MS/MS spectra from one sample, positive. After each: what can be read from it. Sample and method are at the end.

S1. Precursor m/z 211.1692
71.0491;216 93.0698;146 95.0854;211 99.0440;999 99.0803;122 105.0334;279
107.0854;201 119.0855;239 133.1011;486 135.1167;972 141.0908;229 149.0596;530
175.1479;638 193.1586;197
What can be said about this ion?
Composition C13H23O2+; not identified further. (p = 1.00). Retention 4.3 min.
Peak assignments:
- m/z 71.0491 C4H7O+
- m/z 93.0698 C7H9+
- m/z 95.0854 C7H11+
- m/z 99.0440 C5H7O2+
- m/z 99.0803 C6H11O+
- m/z 107.0854 C8H11+
- m/z 133.1011 C10H13+
- m/z 135.1167 C10H15+
- m/z 141.0908 C8H13O2+
- m/z 175.1479 C13H19+
- m/z 193.1586 C13H21O+

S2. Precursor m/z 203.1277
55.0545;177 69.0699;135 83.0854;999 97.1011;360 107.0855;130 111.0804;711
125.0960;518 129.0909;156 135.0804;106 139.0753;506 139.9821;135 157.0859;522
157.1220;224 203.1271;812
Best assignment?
C10H19O4+; most likely C10H18O4 as [M+H]+. No structure assigned. (p = 0.92). Retention 4.3 min.
Candidates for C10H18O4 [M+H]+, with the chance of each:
- 8-ethoxy-8-oxooctanoic acid, CCOC(=O)CCCCCCC(=O)O, p=0.41
- Sebacic acid, O=C(O)CCCCCCCCC(=O)O, p=0.05
- other, p=0.54
Peak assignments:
- m/z 55.0545 C4H7+
- m/z 69.0699 C5H9+
- m/z 83.0854 C6H11+
- m/z 97.1011 C7H13+
- m/z 107.0855 C8H11+
- m/z 111.0804 C7H11O+
- m/z 125.0960 C8H13O+
- m/z 129.0909 C7H13O2+
- m/z 135.0804 C9H11O+
- m/z 139.0753 C8H11O2+
- m/z 157.0859 C8H13O3+
- m/z 157.1220 C9H17O2+
- m/z 203.1271 precursor

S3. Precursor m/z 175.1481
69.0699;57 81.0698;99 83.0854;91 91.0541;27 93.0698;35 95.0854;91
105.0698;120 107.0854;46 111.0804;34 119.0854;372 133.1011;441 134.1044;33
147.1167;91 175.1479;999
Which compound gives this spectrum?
Composition C13H19+; not identified further. (p = 1.00). Retention 4.3 min.
Candidates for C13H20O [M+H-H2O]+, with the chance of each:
- 2,5,5-trimethyl-1,3,6,7-tetrahydronaphthalen-2-ol, CC1(O)CC=C2C(=CCCC2(C)C)C1, p=0.12
- CC1=CC2=CC(O)CC(C)(C)C2CC1 (in silico), p=0.03
- other, p=0.85
Peak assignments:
- m/z 69.0699 C5H9+
- m/z 81.0698 C6H9+
- m/z 83.0854 C6H11+
- m/z 91.0541 C7H7+
- m/z 93.0698 C7H9+
- m/z 95.0854 C7H11+
- m/z 105.0698 C8H9+
- m/z 107.0854 C8H11+
- m/z 119.0854 C9H11+
- m/z 133.1011 C10H13+
- m/z 147.1167 C11H15+
- m/z 175.1479 precursor

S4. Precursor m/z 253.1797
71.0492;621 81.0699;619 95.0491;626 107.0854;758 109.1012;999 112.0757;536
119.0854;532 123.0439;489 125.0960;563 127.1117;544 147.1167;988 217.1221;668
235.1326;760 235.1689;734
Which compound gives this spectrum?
Composition C15H25O3+; not identified further. (p = 1.00). Retention 4.3 min.
Peak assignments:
- m/z 71.0492 C4H7O+
- m/z 81.0699 C6H9+
- m/z 95.0491 C6H7O+
- m/z 107.0854 C8H11+
- m/z 109.1012 C8H13+
- m/z 119.0854 C9H11+
- m/z 123.0439 C7H7O2+
- m/z 125.0960 C8H13O+
- m/z 127.1117 C8H15O+
- m/z 147.1167 C11H15+
- m/z 235.1689 C15H23O2+

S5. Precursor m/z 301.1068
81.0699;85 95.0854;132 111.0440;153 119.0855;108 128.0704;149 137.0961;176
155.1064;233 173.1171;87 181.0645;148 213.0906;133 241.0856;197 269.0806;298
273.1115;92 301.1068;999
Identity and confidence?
Composition C17H17O5+; not identified further. (p = 1.00). Retention 4.3 min.
Peak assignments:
- m/z 81.0699 C6H9+
- m/z 95.0854 C7H11+
- m/z 111.0440 C6H7O2+
- m/z 119.0855 C9H11+
- m/z 137.0961 C9H13O+
- m/z 181.0645 C13H9O+
- m/z 213.0906 C14H13O2+
- m/z 241.0856 C15H13O3+
- m/z 269.0806 C16H13O4+
- m/z 273.1115 C16H17O4+
- m/z 301.1068 precursor

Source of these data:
Mass spectrometer: Q Exactive
Preparation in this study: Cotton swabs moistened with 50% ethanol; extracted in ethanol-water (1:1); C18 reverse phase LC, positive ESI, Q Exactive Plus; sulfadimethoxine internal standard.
Sample: method: C18 positive ESI Q Exactive Plus; run type: pooled QC
Dataset: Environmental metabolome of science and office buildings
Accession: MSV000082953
